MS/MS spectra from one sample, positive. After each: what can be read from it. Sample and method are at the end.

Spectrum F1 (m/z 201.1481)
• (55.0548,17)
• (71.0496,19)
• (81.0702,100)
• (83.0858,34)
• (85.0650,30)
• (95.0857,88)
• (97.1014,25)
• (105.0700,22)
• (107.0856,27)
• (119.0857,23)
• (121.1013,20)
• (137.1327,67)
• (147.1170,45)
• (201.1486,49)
Assigned ions: 95.0857 C7H11+, 81.0702 C6H9+. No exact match. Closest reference: Brassylic acid, O=C(O)CCCCCCCCCCCC(=O)O ([M+H-H2O]+ 227.1642), shifted by -26.0157 (-C2H2). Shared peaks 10, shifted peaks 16. Ion formula C11H21O3+. The formula is firmer than the structure. Observed at 222 s.

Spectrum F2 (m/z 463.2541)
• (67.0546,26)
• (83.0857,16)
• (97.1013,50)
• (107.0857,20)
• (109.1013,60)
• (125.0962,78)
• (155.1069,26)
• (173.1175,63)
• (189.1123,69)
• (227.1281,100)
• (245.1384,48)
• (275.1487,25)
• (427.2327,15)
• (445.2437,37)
Best ion formula, uncertain: C22H39O10+. This ion alone may not settle the call. Observed at 225 s.

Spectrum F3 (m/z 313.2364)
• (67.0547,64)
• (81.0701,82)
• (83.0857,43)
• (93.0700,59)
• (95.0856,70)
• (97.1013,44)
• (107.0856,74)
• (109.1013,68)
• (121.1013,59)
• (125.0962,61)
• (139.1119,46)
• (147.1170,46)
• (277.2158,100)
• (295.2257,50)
Peaks explained: 277.2158 C18H29O2+, 81.0701 C6H9+. The ion is C18H33O4+. Observed at 226 s.

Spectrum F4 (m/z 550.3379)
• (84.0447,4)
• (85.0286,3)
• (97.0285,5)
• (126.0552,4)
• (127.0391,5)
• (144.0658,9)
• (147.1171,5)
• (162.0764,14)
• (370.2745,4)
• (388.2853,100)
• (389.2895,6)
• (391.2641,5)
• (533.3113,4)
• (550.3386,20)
Peaks explained: 388.2853 C24H38NO3+, 162.0764 C6H12NO4+, 144.0658 C6H10NO3+, 97.0285 C5H5O2+. Level 4: C30H48NO8+. Observed at 227 s.

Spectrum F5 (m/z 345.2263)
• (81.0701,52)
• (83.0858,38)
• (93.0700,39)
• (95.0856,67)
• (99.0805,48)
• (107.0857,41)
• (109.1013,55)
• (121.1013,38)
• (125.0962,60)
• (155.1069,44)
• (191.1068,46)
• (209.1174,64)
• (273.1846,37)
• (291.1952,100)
The ion is C18H33O6+. This ion alone may not settle the call. Observed at 227 s.

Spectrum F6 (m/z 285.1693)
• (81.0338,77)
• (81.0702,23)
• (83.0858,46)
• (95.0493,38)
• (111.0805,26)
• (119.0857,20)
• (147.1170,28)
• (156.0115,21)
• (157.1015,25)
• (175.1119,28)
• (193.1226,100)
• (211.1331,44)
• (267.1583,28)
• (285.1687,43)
Assigned ions: 193.1226 C12H17O2+, 83.0858 C6H11+, 81.0338 C5H5O+. The ion is C15H25O5+. Class: Fatty Acyls. Observed at 228 s.

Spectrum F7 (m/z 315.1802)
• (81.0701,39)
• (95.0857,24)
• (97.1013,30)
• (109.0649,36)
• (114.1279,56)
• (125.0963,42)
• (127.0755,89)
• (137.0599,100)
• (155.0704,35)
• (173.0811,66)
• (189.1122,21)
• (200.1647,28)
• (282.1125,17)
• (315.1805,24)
Main product ions: 137.0599 C8H9O2+, 127.0755 C7H11O2+. The ion is C16H27O6+. Observed at 233 s.

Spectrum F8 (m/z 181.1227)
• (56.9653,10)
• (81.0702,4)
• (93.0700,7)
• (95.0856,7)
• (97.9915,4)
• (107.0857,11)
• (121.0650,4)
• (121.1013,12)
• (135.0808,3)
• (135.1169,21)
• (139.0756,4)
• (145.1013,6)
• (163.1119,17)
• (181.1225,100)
[M+H]+ of C11H16O2. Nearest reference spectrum Dihydroactinidiolide, CC1(C)CCCC2(C)OC(=O)C=C12; the fit is partial, so an isomer is as likely. Observed at 233 s.

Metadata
Source: Homo sapiens
Instrument: Q Exactive
Sample: method: C18 positive ESI, Q Exactive; extract: ethanol-water (9:1); material: feces; clinical group: healthy
Study: Amerindians UrbanizationGradient
